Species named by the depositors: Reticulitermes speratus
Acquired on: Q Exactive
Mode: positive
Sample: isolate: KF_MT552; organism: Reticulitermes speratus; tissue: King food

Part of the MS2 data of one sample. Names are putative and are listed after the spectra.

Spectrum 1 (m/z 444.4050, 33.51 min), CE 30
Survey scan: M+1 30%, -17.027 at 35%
1. 57.0709 16 = C4H9+
2. 67.0550 8 = C5H7+
3. 69.0708 9 = C5H9+
4. 71.0863 12 = C5H11+
5. 73.0290 7 = C3H5O2+
6. 74.0042 6
7. 80.0553 11
8. 81.0705 20 = C6H9+
9. 83.0863 7 = C6H11+
10. 87.0446 10 = C4H7O2+
11. 89.0605 100
12. 91.0581 7
13. 95.0861 21 = C7H11+
14. 97.0651 6 = C6H9O+
15. 105.8575 6
16. 107.0866 9 = C8H11+
17. 109.1012 14 = C8H13+
18. 121.1015 14 = C9H13+
19. 133.0863 53
20. 139.1122 21 = C9H15O+
21. 149.1334 8 = C11H17+
22. 177.1126 14
23. 185.1176 12 = C10H17O3+
24. 203.1283 71 = C10H19O4+
25. 204.1318 13
26. 265.1234 7
27. 289.1744 7
28. 359.0280 12
Spectrum 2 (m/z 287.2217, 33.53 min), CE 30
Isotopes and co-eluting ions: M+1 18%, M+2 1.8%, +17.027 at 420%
1. 55.0551 2
2. 69.0707 48 = C5H9+
3. 70.0741 3
4. 71.0499 3
5. 83.0864 1
6. 111.1174 100 = C8H15+
7. 112.1207 10
8. 199.1694 2
Spectrum 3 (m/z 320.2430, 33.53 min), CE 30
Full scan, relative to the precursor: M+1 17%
1. 55.0549 1
2. 57.0709 1
3. 59.0500 3
4. 69.0707 25 = C5H9+
5. 70.0739 2
6. 71.0498 2
7. 97.0655 1
8. 109.1020 4
9. 111.1175 100 = C8H15+
10. 112.1207 10
11. 113.0969 1
12. 123.0816 1
13. 127.1125 1
14. 129.1279 23 = C8H17O+
15. 130.1311 2
16. 149.0240 5
17. 199.1696 14 = C12H23O2+
18. 200.1729 2
19. 215.1648 3
Spectrum 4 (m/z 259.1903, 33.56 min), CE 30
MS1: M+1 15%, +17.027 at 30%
1. 53.0353 3
2. 55.0551 4 = C4H7+
3. 57.0707 25 = C4H9+
4. 69.0707 11 = C5H9+
5. 71.0499 5 = C4H7O+
6. 76.9824 4
7. 81.0709 4 = C6H9+
8. 83.0498 4 = C5H7O+
9. 95.0856 4 = C7H11+
10. 101.0604 62 = C5H9O2+
11. 109.0651 5 = C7H9O+
12. 109.1017 8 = C8H13+
13. 111.0447 65 = C6H7O2+
14. 111.1175 6 = C8H15+
15. 113.0602 14 = C6H9O2+
16. 117.0240 4
17. 121.1015 4 = C9H13+
18. 129.0552 100 = C6H9O3+
19. 130.0589 7
20. 133.9507 5
21. 135.0338 4
22. 137.0955 6 = C9H13O+
23. 139.9634 9
24. 147.0655 89 = C6H11O4+
25. 148.0686 6
26. 151.9619 6
27. 155.1073 5 = C9H15O2+
28. 157.9746 10
29. 171.1024 6 = C9H15O3+
30. 174.9852 31
31. 175.9621 6
32. 175.9853 5
33. 176.9594 11
34. 183.1038 4
35. 185.1176 21 = C10H17O3+
36. 217.0323 7
Spectrum 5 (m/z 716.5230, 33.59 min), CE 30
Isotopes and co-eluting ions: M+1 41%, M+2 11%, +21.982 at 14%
1. 51.9843 15
2. 57.0706 18 = C4H9+
3. 63.0468 13
4. 67.0551 28 = C5H7+
5. 71.0863 26 = C5H11+
6. 81.0706 32 = C6H9+
7. 83.0863 23 = C6H11+
8. 95.0862 49 = C7H11+
9. 97.1022 18 = C7H13+
10. 101.9174 16
11. 109.1022 22 = C8H13+
12. 121.1022 21 = C9H13+
13. 123.1175 20 = C9H15+
14. 124.1208 21
15. 159.8780 19
16. 184.0744 91 = C5H15NO4P+
17. 508.5046 22
18. 576.5117 100 = C33H71NO4P+
19. 577.5110 59
Spectrum 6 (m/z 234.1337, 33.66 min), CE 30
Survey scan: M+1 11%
1. 55.0549 2
2. 57.0707 3
3. 59.0500 4
4. 69.0708 2
5. 83.0502 1
6. 83.0863 1
7. 87.0810 1
8. 89.0606 7 = C4H9O2+
9. 95.0860 1
10. 97.0655 1
11. 101.0605 7 = C5H9O2+
12. 101.0971 2
13. 109.1020 3
14. 111.0446 14 = C6H7O2+
15. 111.1176 4
16. 112.0476 1
17. 113.9637 1
18. 129.0549 8 = C6H9O3+
19. 129.1275 2
20. 151.9400 2
21. 155.0707 22 = C8H11O3+
22. 173.0812 46 = C8H13O4+
23. 173.1174 1
24. 174.0849 5
25. 177.9568 3
26. 179.1073 3
27. 199.0972 7 = C10H15O4+
28. 217.0844 1
29. 217.1073 100 = C10H17O5+
30. 218.1107 14
Spectrum 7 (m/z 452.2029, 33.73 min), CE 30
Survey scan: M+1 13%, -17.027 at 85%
1. 57.0345 30 = C3H5O+
2. 75.0449 59 = C3H7O2+
3. 86.0667 6
4. 89.0603 6 = C4H9O2+
5. 93.0555 100 = C3H9O3+
6. 99.0445 6 = C5H7O2+
7. 106.0657 13 = C7H8N+
8. 113.0603 6 = C6H9O2+
9. 132.0448 35 = C8H6NO+
10. 150.0558 13 = C8H8NO2+
11. 204.9796 5
12. 225.1027 8 = C14H13N2O+
13. 269.0924 17
14. 325.1194 6 = C18H17N2O4+
15. 343.1293 13 = C18H19N2O5+
16. 417.1653 13
Spectrum 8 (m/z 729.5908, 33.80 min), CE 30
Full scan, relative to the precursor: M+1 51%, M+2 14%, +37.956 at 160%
1. 60.0816 2
2. 86.0971 7 = C5H12N+
3. 125.0001 3
4. 184.0738 100 = C5H15NO4P+
5. 185.0769 6
6. 256.1200 2
7. 376.2037 2
8. 467.3016 2
9. 598.8131 2
Spectrum 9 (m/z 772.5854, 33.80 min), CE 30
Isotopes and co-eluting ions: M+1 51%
1. 58.9968 3
2. 73.0976 2
3. 76.0608 3
4. 86.0974 8 = C5H12N+
5. 96.0806 3
6. 99.9920 3
7. 125.0005 4 = C2H6O4P+
8. 184.0737 100 = C5H15NO4P+
9. 185.0770 17
10. 186.0770 5
11. 265.8104 3
12. 278.3393 3
13. 504.0623 3
Spectrum 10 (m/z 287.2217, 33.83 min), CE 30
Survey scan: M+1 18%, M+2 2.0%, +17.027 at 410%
1. 55.0551 3
2. 69.0707 46 = C5H9+
3. 70.0741 2
4. 71.0499 3
5. 83.0863 2
6. 111.1174 100 = C8H15+
7. 112.1207 9
8. 199.1694 2
Spectrum 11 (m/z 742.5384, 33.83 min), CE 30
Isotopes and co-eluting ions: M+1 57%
1. 56.0598 28
2. 59.9603 29
3. 67.0551 69 = C5H7+
4. 81.0706 90 = C6H9+
5. 83.0863 46 = C6H11+
6. 87.8783 34
7. 95.0861 64 = C7H11+
8. 109.1019 54 = C8H13+
9. 115.1371 35
10. 158.8000 44
11. 244.7465 39
12. 587.9387 46
13. 601.5208 100 = C39H69O4+
14. 602.5225 73
Spectrum 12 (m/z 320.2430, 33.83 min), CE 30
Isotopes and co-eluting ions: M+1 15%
1. 55.0550 1
2. 57.0707 2
3. 59.0499 3
4. 69.0707 24 = C5H9+
5. 70.0741 1
6. 71.0498 2
7. 109.1018 4
8. 111.1175 100 = C8H15+
9. 112.1208 9
10. 127.1119 1
11. 129.1278 21 = C8H17O+
12. 130.1311 2
13. 149.0238 5
14. 199.1696 11 = C12H23O2+
15. 200.1735 1
16. 215.1651 2
Spectrum 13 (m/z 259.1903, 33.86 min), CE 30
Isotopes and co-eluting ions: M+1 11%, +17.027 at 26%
1. 55.0551 9 = C4H7+
2. 57.0708 24 = C4H9+
3. 69.0706 13 = C5H9+
4. 81.0707 5 = C6H9+
5. 95.0859 6 = C7H11+
6. 101.0604 53 = C5H9O2+
7. 107.0866 4 = C8H11+
8. 109.1017 6 = C8H13+
9. 111.0446 59 = C6H7O2+
10. 111.1177 9 = C8H15+
11. 113.0602 16 = C6H9O2+
12. 123.0443 4 = C7H7O2+
13. 123.0809 4
14. 129.0551 100 = C6H9O3+
15. 130.0589 5
16. 133.9499 7
17. 139.9635 11
18. 147.0654 86 = C6H11O4+
19. 148.0693 8
20. 151.9612 5
21. 157.9742 9
22. 171.1015 5 = C9H15O3+
23. 174.9853 44
24. 175.9625 14
25. 176.9602 9
26. 177.0050 5
27. 179.1066 5 = C11H15O2+
28. 183.1025 6
29. 185.1175 18 = C10H17O3+
30. 207.1013 5
Spectrum 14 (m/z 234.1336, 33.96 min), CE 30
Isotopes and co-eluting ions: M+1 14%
1. 55.0550 3
2. 57.0707 4 = C4H9+
3. 59.0500 4
4. 67.0549 1
5. 69.0705 2
6. 83.0495 1
7. 83.0864 1
8. 85.0658 1
9. 89.0606 6 = C4H9O2+
10. 95.0861 1
11. 97.0658 1
12. 101.0605 7 = C5H9O2+
13. 101.0966 2
14. 109.1017 3
15. 111.0447 14 = C6H7O2+
16. 111.0814 1
17. 111.1175 4
18. 113.0965 1
19. 113.9637 1
20. 129.0553 8 = C6H9O3+
21. 129.1277 2
22. 139.0763 1
23. 151.9402 1
24. 155.0705 22 = C8H11O3+
25. 156.0740 2
26. 173.0812 48 = C8H13O4+
27. 173.1178 2
28. 174.0846 4
29. 177.9567 3
30. 179.1073 2
31. 191.8402 1
32. 199.0969 8 = C10H15O4+
33. 217.1073 100 = C10H17O5+
34. 218.1105 13
Spectrum 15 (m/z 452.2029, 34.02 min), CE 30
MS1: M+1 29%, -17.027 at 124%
1. 57.0344 24 = C3H5O+
2. 59.9873 4
3. 73.9993 4
4. 75.0449 45 = C3H7O2+
5. 93.0555 100 = C3H9O3+
6. 93.9728 4
7. 97.0653 4 = C6H9O+
8. 106.0658 7 = C7H8N+
9. 121.9694 5
10. 132.0448 30 = C8H6NO+
11. 150.0551 9 = C8H8NO2+
12. 150.8868 4
13. 173.2172 4
14. 181.0316 4
15. 225.1024 8 = C14H13N2O+
16. 226.1049 5 = C6H16N3O6+
17. 269.0923 10
18. 325.1166 7
19. 343.1304 12 = C18H19N2O5+
20. 417.1658 13 = C21H25N2O7+
Spectrum 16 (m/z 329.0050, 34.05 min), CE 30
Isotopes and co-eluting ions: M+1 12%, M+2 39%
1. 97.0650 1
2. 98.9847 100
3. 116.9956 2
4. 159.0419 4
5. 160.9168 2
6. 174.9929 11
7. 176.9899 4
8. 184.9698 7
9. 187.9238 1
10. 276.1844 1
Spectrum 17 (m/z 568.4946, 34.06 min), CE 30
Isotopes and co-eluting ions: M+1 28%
1. 53.0599 24
2. 97.1017 31 = C7H13+
3. 105.0756 32
4. 109.1017 28 = C8H13+
5. 121.1020 35 = C9H13+
6. 297.2432 100 = C18H33O3+
7. 311.2592 74 = C19H35O3+
8. 401.1232 34
9. 533.4572 33 = C34H61O4+
Spectrum 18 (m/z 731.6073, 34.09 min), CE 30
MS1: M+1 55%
1. 86.0972 6 = C5H12N+
2. 184.0736 100 = C5H15NO4P+
3. 185.0772 4
4. 221.1349 3
5. 249.0654 3
6. 566.3406 3
7. 647.5166 3

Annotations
1 (444.4050): C26H54NO4+; most likely C26H50O4 as [M+NH4]+. No structure assigned.
Chance of each structure for C26H50O4 [M+NH4]+: Dioctyl sebacate, CCCCCCCCOC(=O)CCCCCCCCC(=O)OCCCCCCCC: 0.25; bis (2ethylhexyl) sebacate, CCCCC(CC)COC(=O)CCCCCCCCC(=O)OCC(CC)CCCC: 0.11; bis(6-methylheptyl) decanedioate, CC(C)CCCCCOC(=O)CCCCCCCCC(=O)OCCCCCC(C)C: 0.07; not listed: 0.57
2 (287.2217): Best structure, with high confidence: 2,2,4-Trimethyl-1,3-pentadienol diisobutyrate, CC(C)C(=O)OCC(C)(C)C(OC(=O)C(C)C)C(C)C (C16H30O4, [M+H]+). Class: Carboxylic acids and derivatives.
Chance of each structure for C16H30O4 [M+H]+: 2,2,4-Trimethyl-1,3-pentadienol diisobutyrate, CC(C)C(=O)OCC(C)(C)C(OC(=O)C(C)C)C(C)C: 0.93; not listed: 0.07
3 (320.2430): C16H34NO5+; most likely C16H30O5 as [M+NH4]+. No structure assigned.
4 (259.1903): C14H27O4+; most likely C14H26O4 as [M+H]+. No structure assigned.
Chance of each structure for C14H26O4 [M+H]+: Diisobutyl adipate, CC(C)COC(=O)CCCCC(=O)OCC(C)C: 0.49; dibutyladipate, CCCCOC(=O)CCCCC(=O)OCCCC: 0.13; not listed: 0.38
5 (716.5230): Composition C39H75NO8P+; not identified further. Class: Glycerophospholipids.
6 (234.1337): Composition C10H20NO5+; not identified further.
7 (452.2029): C21H30N3O8+; most likely C21H26N2O8 as [M+NH4]+. No structure assigned.
Chance of each structure for C21H26N2O8 [M+NH4]+: O=C(Nc1ccc(Cc2ccc(NC(=O)OCC(O)CO)cc2)cc1)OCC(O)CO (in silico): 0.21; O=C(Nc1ccc(Cc2ccc(NC(=O)OC(CO)CO)cc2)cc1)OC(CO)CO: 0.06; not listed: 0.73
8 (729.5908): Fragments are those of a sphingomyelin. Mass fits SM 36:2;O2, C41H81N2O6P, as [M+H]+. Sum composition; the individual chains are not resolved.
9 (772.5854): Composition C43H83NO8P+; not identified further.
10 (287.2217): Best structure, with high confidence: 2,2,4-Trimethyl-1,3-pentadienol diisobutyrate, CC(C)C(=O)OCC(C)(C)C(OC(=O)C(C)C)C(C)C (C16H30O4, [M+H]+).
Chance of each structure for C16H30O4 [M+H]+: 2,2,4-Trimethyl-1,3-pentadienol diisobutyrate, CC(C)C(=O)OCC(C)(C)C(OC(=O)C(C)C)C(C)C: 0.93; not listed: 0.07
11 (742.5384): Level 3: PE 36:3 | C41H76NO8P | [M+H]+.
12 (320.2430): C16H34NO5+; most likely C16H30O5 as [M+NH4]+. No structure assigned.
13 (259.1903): C14H27O4+; most likely C14H26O4 as [M+H]+. No structure assigned.
Chance of each structure for C14H26O4 [M+H]+: Diisobutyl adipate, CC(C)COC(=O)CCCCC(=O)OCC(C)C: 0.49; dibutyladipate, CCCCOC(=O)CCCCC(=O)OCCCC: 0.13; not listed: 0.38
14 (234.1336): Composition C10H20NO5+; not identified further.
15 (452.2029): C21H30N3O8+; most likely C21H26N2O8 as [M+NH4]+. No structure assigned. Class: Benzene and substituted derivatives.
Chance of each structure for C21H26N2O8 [M+NH4]+: O=C(Nc1ccc(Cc2ccc(NC(=O)OCC(O)CO)cc2)cc1)OCC(O)CO (in silico): 0.21; O=C(Nc1ccc(Cc2ccc(NC(=O)OC(CO)CO)cc2)cc1)OC(CO)CO: 0.06; not listed: 0.73
16 (329.0050): Unassigned.
17 (568.4946): DG 15:1_16:1, C34H62O5, [M+NH4]+; diacylglycerol by its class-specific fragments. Chain lengths come from the fragments; sn-positions and double-bond positions are open.
18 (731.6073): Lipid: SM 36:1;O2 (C41H83N2O6P, [M+H]+).
